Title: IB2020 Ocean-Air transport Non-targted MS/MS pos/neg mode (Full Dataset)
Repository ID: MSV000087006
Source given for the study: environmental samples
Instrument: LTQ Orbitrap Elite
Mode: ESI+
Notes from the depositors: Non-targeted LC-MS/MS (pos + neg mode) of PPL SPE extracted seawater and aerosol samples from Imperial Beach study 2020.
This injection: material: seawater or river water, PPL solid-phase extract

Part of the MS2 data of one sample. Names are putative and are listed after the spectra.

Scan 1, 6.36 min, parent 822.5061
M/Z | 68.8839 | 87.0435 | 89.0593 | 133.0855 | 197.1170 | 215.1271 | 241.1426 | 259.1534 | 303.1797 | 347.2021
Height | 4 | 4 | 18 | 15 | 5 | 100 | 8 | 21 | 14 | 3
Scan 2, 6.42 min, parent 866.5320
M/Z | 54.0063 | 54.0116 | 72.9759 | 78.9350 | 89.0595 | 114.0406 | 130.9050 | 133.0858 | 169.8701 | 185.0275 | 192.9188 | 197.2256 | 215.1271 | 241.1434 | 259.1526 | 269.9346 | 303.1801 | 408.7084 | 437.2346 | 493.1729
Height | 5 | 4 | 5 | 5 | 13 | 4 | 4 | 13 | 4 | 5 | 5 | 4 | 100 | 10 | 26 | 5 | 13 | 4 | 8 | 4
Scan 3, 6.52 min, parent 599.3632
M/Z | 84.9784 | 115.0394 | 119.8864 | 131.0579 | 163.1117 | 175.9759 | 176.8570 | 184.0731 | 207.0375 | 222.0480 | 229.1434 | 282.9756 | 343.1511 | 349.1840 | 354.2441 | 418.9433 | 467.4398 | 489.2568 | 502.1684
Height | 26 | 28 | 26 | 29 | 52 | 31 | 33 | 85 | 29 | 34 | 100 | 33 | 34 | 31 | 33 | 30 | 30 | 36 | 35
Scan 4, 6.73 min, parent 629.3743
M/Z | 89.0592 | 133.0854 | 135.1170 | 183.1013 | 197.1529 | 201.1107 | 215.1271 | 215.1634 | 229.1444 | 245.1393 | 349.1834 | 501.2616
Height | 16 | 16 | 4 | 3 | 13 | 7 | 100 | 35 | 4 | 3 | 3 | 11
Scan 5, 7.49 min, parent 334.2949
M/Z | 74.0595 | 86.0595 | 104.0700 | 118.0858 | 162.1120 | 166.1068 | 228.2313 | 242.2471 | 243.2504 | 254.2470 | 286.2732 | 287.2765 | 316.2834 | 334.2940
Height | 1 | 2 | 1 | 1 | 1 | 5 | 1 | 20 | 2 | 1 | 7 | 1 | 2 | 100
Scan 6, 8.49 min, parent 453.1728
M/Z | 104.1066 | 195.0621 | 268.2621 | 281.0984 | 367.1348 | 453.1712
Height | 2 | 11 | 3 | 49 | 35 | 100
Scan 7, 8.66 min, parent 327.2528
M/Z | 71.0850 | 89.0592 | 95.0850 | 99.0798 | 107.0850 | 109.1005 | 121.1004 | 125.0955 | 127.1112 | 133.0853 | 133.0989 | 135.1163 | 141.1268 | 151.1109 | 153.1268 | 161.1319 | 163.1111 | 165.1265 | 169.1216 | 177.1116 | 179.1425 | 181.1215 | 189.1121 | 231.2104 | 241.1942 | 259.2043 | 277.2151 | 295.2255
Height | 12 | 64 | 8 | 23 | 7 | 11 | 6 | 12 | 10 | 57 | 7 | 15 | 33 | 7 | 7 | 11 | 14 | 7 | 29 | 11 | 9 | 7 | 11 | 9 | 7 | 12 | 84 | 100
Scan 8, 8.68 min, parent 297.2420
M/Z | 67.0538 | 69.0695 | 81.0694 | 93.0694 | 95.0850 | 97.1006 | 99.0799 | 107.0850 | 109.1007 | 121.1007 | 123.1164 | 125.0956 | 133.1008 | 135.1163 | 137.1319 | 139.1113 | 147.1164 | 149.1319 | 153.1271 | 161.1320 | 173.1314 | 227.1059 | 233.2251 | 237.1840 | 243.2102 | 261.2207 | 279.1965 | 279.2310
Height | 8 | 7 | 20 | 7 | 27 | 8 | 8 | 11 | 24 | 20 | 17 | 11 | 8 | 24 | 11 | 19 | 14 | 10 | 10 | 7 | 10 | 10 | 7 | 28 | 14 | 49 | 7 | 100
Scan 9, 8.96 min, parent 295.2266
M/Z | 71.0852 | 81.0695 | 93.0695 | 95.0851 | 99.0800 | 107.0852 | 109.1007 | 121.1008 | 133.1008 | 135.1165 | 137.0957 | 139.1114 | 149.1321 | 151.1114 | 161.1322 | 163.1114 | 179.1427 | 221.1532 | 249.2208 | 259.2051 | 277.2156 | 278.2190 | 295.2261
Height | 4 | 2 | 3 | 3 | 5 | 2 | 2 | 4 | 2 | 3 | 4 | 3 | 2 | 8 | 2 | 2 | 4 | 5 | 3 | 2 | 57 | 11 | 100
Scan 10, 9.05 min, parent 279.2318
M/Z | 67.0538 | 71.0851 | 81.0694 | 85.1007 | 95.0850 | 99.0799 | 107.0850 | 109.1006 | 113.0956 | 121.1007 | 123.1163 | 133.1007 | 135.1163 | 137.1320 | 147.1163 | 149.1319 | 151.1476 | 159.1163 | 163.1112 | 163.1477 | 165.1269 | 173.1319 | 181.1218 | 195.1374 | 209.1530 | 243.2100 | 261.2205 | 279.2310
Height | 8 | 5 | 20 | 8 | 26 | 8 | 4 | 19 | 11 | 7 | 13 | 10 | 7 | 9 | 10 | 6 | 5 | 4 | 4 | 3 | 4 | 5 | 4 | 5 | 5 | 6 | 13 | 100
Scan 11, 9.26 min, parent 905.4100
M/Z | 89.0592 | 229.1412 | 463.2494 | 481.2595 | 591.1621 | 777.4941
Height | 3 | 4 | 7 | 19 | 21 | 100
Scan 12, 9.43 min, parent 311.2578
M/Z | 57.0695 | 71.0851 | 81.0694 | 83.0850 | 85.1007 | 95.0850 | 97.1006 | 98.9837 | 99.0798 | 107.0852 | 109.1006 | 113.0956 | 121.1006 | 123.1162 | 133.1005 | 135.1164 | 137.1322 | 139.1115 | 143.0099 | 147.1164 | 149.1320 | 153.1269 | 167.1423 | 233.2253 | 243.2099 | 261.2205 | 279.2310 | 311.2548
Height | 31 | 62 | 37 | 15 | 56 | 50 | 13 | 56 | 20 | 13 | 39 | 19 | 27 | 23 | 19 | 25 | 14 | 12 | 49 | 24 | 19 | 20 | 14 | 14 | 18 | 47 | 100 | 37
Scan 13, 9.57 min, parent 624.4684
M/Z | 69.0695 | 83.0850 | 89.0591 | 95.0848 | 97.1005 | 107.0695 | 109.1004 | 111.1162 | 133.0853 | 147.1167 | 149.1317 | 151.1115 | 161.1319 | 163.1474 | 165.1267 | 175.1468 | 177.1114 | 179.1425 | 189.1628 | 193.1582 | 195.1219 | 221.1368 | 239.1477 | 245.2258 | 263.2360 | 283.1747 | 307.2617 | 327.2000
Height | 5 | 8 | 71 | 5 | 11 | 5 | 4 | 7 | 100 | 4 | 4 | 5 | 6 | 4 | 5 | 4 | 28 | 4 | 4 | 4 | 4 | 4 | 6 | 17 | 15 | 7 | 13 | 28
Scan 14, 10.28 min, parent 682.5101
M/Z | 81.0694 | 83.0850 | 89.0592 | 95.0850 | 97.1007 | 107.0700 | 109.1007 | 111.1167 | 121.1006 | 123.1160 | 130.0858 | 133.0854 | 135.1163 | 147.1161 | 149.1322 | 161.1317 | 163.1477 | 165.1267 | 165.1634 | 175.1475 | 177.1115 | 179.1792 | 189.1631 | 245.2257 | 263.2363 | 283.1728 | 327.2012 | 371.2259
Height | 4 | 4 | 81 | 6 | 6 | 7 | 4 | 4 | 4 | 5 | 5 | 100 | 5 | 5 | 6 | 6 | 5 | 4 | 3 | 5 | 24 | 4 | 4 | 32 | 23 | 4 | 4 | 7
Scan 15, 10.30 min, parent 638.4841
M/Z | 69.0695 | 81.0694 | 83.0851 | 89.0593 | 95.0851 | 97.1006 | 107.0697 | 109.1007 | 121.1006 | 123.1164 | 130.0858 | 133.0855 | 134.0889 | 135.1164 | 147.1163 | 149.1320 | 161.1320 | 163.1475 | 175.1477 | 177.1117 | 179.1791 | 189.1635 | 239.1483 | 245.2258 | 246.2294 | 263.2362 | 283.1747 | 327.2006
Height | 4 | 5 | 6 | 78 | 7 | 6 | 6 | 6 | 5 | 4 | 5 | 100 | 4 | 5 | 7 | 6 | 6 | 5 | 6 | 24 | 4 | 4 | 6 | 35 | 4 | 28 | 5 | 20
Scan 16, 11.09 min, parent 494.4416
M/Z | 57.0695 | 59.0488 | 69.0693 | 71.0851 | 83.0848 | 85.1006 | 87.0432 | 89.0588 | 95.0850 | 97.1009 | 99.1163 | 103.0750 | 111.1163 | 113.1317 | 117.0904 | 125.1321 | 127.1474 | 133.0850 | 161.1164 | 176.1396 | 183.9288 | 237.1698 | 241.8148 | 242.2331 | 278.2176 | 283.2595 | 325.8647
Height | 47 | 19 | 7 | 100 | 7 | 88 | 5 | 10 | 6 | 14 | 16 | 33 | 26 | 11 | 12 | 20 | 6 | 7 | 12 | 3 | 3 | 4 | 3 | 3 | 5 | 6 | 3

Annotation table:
1 (822.5061): Likely formula C37H72O18 ([M+NH4]+, ion C37H76NO18+).
Peaks:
- 89.0593 = C4H9O2+
- 197.1170 = C11H17O3+
- 215.1271 = C11H19O4+
- 241.1426 = C13H21O4+
- 259.1534 = C13H23O5+
- 303.1797 = C15H27O6+
Possible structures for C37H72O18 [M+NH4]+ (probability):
- O=C(O)CCCCCCCC(=O)OCCOCCOCCOCCOCCOCCOCCOCCOCCOCCOCCOCCOCCOCCO (in silico) (17%)
- none of these (83%)
2 (866.5320): Likely formula C39H76O19 ([M+NH4]+, ion C39H80NO19+). (p = 0.92).
Peaks:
- 89.0595 = C4H9O2+
- 185.0275 = C4H9O8+
- 197.2256 = C14H29+
- 215.1271 = C11H19O4+
- 259.1526 = C13H23O5+
- 269.9346 = C4NO13+
- 493.1729 = C17H33O16+
Possible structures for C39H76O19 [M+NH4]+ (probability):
- O=C(O)CCCCCCCC(=O)OCCOCCOCCOCCOCCOCCOCCOCCOCCOCCOCCOCCOCCOCCOCCO (in silico) (20%)
- none of these (80%)
3 (599.3632): No confident match or formula.
4 (629.3743): Likely formula C29H56O14 ([M+H]+, ion C29H57O14+). (p = 0.95).
Peaks:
- 89.0592 = C4H9O2+
- 135.1170 = C10H15+
- 197.1529 = C12H21O2+
- 201.1107 = C10H17O4+
- 215.1271 = C11H19O4+
- 215.1634 = C12H23O3+
Possible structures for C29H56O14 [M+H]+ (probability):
- O=C(O)CCCCCCCC(=O)OCCOCCOCCOCCOCCOCCOCCOCCOCCOCCO (in silico) (14%)
- none of these (86%)
5 (334.2949): Likely formula C18H39NO4 ([M+H]+, ion C18H40NO4+). (p = 0.93).
Peaks:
- 86.0595 = C4H8NO+
- 104.0700 = C4H10NO2+
- 162.1120 = C7H16NO3+
- 166.1068 = C6H16NO4+
- 242.2471 = C15H32NO+
- 286.2732 = C17H36NO2+
- 316.2834 = C18H38NO3+
- 334.2940 = precursor
Possible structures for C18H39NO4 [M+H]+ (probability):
- CCCCCCCCCCCC[N+]([O-])(CCO)CCOCCO (in silico) (12%)
- 3-[2,3-dihydroxypropyl(dodecyl)amino]propane-1,2-diol, CCCCCCCCCCCCN(CC(O)CO)CC(O)CO (11%)
- none of these (77%)
6 (453.1728): Likely formula C20H30O10 ([M+Na]+, ion C20H30NaO10+). Likely class: Carboxylic acids and derivatives. (p = 0.95).
Peaks:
- 195.0621 = C8H12NaO4+
- 281.0984 = C12H18NaO6+
- 367.1348 = C16H24NaO8+
- 453.1712 = precursor
Possible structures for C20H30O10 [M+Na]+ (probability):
- CC1CC(=O)OC(C)CC(=O)OC(C)CC(=O)OC(C)CC(=O)OC(C)CC(=O)O1 (51%)
- CCC1OC(=O)C(CC)OC(=O)C(CC)OC(=O)C(CC)OC(=O)C(CC)OC1=O (4%)
- none of these (45%)
7 (327.2528): Likely formula C19H34O4 ([M+H]+, ion C19H35O4+). (p = 0.96).
Peaks:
- 71.0850 = C5H11+
- 95.0850 = C7H11+
- 99.0798 = C6H11O+
- 107.0850 = C8H11+
- 109.1005 = C8H13+
- 121.1004 = C9H13+
- 125.0955 = C8H13O+
- 127.1112 = C8H15O+
- 135.1163 = C10H15+
- 141.1268 = C9H17O+
- 151.1109 = C10H15O+
- 153.1268 = C10H17O+
- 161.1319 = C12H17+
- 163.1111 = C11H15O+
- 165.1265 = C11H17O+
- 169.1216 = C10H17O2+
- 179.1425 = C12H19O+
- 181.1215 = C11H17O2+
- 189.1121 = C9H17O4+
- 231.2104 = C17H27+
- 241.1942 = C18H25+
- 259.2043 = C18H27O+
- 277.2151 = C18H29O2+
- 295.2255 = C18H31O3+
Possible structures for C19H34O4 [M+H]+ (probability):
- CCCCCC(=O)CCCC(=O)CCCCCCCC(=O)OC (in silico) (9%)
- methyl 9,12-dioxooctadecanoate, CCCCCCC(=O)CCC(=O)CCCCCCCC(=O)OC (7%)
- none of these (84%)
8 (297.2420): Composition C18H33O3+; not identified further. (p = 1.00).
Peaks:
- 67.0538 = C5H7+
- 69.0695 = C5H9+
- 81.0694 = C6H9+
- 93.0694 = C7H9+
- 95.0850 = C7H11+
- 97.1006 = C7H13+
- 99.0799 = C6H11O+
- 107.0850 = C8H11+
- 109.1007 = C8H13+
- 121.1007 = C9H13+
- 123.1164 = C9H15+
- 125.0956 = C8H13O+
- 135.1163 = C10H15+
- 137.1319 = C10H17+
- 139.1113 = C9H15O+
- 147.1164 = C11H15+
- 149.1319 = C11H17+
- 153.1271 = C10H17O+
- 161.1320 = C12H17+
- 233.2251 = C17H29+
- 237.1840 = C15H25O2+
- 243.2102 = C18H27+
- 261.2207 = C18H29O+
- 279.2310 = C18H31O2+
9 (295.2266): Tentative: FA 18:3;O (C18H30O3, [M+H]+).
Peaks:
- 81.0695 = C6H9+
- 93.0695 = C7H9+
- 95.0851 = C7H11+
- 99.0800 = C6H11O+
- 107.0852 = C8H11+
- 109.1007 = C8H13+
- 121.1008 = C9H13+
- 135.1165 = C10H15+
- 137.0957 = C9H13O+
- 139.1114 = C9H15O+
- 149.1321 = C11H17+
- 151.1114 = C10H15O+
- 161.1322 = C12H17+
- 163.1114 = C11H15O+
- 179.1427 = C12H19O+
- 221.1532 = C14H21O2+
- 249.2208 = C17H29O+
- 259.2051 = C18H27O+
- 277.2156 = C18H29O2+
- 295.2261 = precursor
10 (279.2318): C18H30O2, seen as [M+H]+: FA 18:3. The chain is known only by its carbons and double bonds.
Peaks:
- 67.0538 = C5H7+
- 71.0851 = C5H11+
- 81.0694 = C6H9+
- 95.0850 = C7H11+
- 99.0799 = C6H11O+
- 107.0850 = C8H11+
- 109.1006 = C8H13+
- 121.1007 = C9H13+
- 123.1163 = C9H15+
- 135.1163 = C10H15+
- 137.1320 = C10H17+
- 147.1163 = C11H15+
- 149.1319 = C11H17+
- 151.1476 = C11H19+
- 163.1112 = C11H15O+
- 163.1477 = C12H19+
- 165.1269 = C11H17O+
- 181.1218 = C11H17O2+
- 195.1374 = C12H19O2+
- 209.1530 = C13H21O2+
- 243.2100 = C18H27+
- 261.2205 = C18H29O+
- 279.2310 = precursor
11 (905.4100): Not annotated.
12 (311.2578): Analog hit: FA 18:1;O2 | [M+H-H2O]+ | delta +14.0157 | +CH2. Ion formula C19H35O3+. Suggests one more CH2 (methylated form or homolog). The formula is firmer than the structure.
Peaks:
- 57.0695 = C4H9+
- 71.0851 = C5H11+
- 81.0694 = C6H9+
- 83.0850 = C6H11+
- 85.1007 = C6H13+
- 95.0850 = C7H11+
- 97.1006 = C7H13+
- 99.0798 = C6H11O+
- 107.0852 = C8H11+
- 109.1006 = C8H13+
- 113.0956 = C7H13O+
- 121.1006 = C9H13+
- 123.1162 = C9H15+
- 135.1164 = C10H15+
- 137.1322 = C10H17+
- 147.1164 = C11H15+
- 149.1320 = C11H17+
- 153.1269 = C10H17O+
- 167.1423 = C11H19O+
- 243.2099 = C18H27+
- 261.2205 = C18H29O+
- 279.2310 = C18H31O2+
- 311.2548 = precursor
13 (624.4684): Likely formula C32H62O10 ([M+NH4]+, ion C32H66NO10+).
Peaks:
- 69.0695 = C5H9+
- 83.0850 = C6H11+
- 89.0591 = C4H9O2+
- 95.0848 = C7H11+
- 97.1005 = C7H13+
- 107.0695 = C4H11O3+
- 109.1004 = C8H13+
- 111.1162 = C8H15+
- 151.1115 = C10H15O+
- 161.1319 = C12H17+
- 163.1474 = C12H19+
- 165.1267 = C11H17O+
- 175.1468 = C13H19+
- 177.1114 = C8H17O4+
- 179.1425 = C12H19O+
- 193.1582 = C13H21O+
- 239.1477 = C10H23O6+
- 245.2258 = C18H29+
- 263.2360 = C18H31O+
- 283.1747 = C12H27O7+
- 307.2617 = C20H35O2+
- 327.2000 = C14H31O8+
14 (682.5101): Likely formula C35H68O11 ([M+NH4]+, ion C35H72NO11+). (p = 0.97).
Peaks:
- 81.0694 = C6H9+
- 83.0850 = C6H11+
- 89.0592 = C4H9O2+
- 95.0850 = C7H11+
- 97.1007 = C7H13+
- 107.0700 = C4H11O3+
- 109.1007 = C8H13+
- 121.1006 = C9H13+
- 123.1160 = C9H15+
- 135.1163 = C10H15+
- 147.1161 = C11H15+
- 149.1322 = C11H17+
- 161.1317 = C12H17+
- 163.1477 = C12H19+
- 175.1475 = C13H19+
- 177.1115 = C8H17O4+
- 179.1792 = C13H23+
- 189.1631 = C14H21+
- 245.2257 = C18H29+
- 263.2363 = C18H31O+
- 371.2259 = C16H35O9+
15 (638.4841): Likely formula C33H64O10 ([M+NH4]+, ion C33H68NO10+).
Peaks:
- 81.0694 = C6H9+
- 83.0851 = C6H11+
- 89.0593 = C4H9O2+
- 95.0851 = C7H11+
- 97.1006 = C7H13+
- 107.0697 = C4H11O3+
- 109.1007 = C8H13+
- 121.1006 = C9H13+
- 123.1164 = C9H15+
- 135.1164 = C10H15+
- 147.1163 = C11H15+
- 149.1320 = C11H17+
- 161.1320 = C12H17+
- 163.1475 = C12H19+
- 175.1477 = C13H19+
- 177.1117 = C8H17O4+
- 179.1791 = C13H23+
- 239.1483 = C10H23O6+
- 245.2258 = C18H29+
- 263.2362 = C18H31O+
- 283.1747 = C12H27O7+
- 327.2006 = C14H31O8+
16 (494.4416): Likely formula C27H56O6 ([M+NH4]+, ion C27H60NO6+). Likely class: Organooxygen compounds. (p = 0.94).
Peaks:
- 57.0695 = C4H9+
- 59.0488 = C3H7O+
- 69.0693 = C5H9+
- 71.0851 = C5H11+
- 83.0848 = C6H11+
- 85.1006 = C6H13+
- 87.0432 = C4H7O2+
- 95.0850 = C7H11+
- 97.1009 = C7H13+
- 99.1163 = C7H15+
- 103.0750 = C5H11O2+
- 111.1163 = C8H15+
- 113.1317 = C8H17+
- 117.0904 = C6H13O2+
- 125.1321 = C9H17+
- 127.1474 = C9H19+
- 161.1164 = C8H17O3+
Possible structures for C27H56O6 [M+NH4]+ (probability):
- CCCCCCCCCCCCOCC(C)OCC(C)OCC(C)OCC(C)OCC(C)O (in silico) (19%)
- CCCCCCCCCCCCOC(C)COC(C)COC(C)COC(C)COC(C)CO (12%)
- none of these (69%)
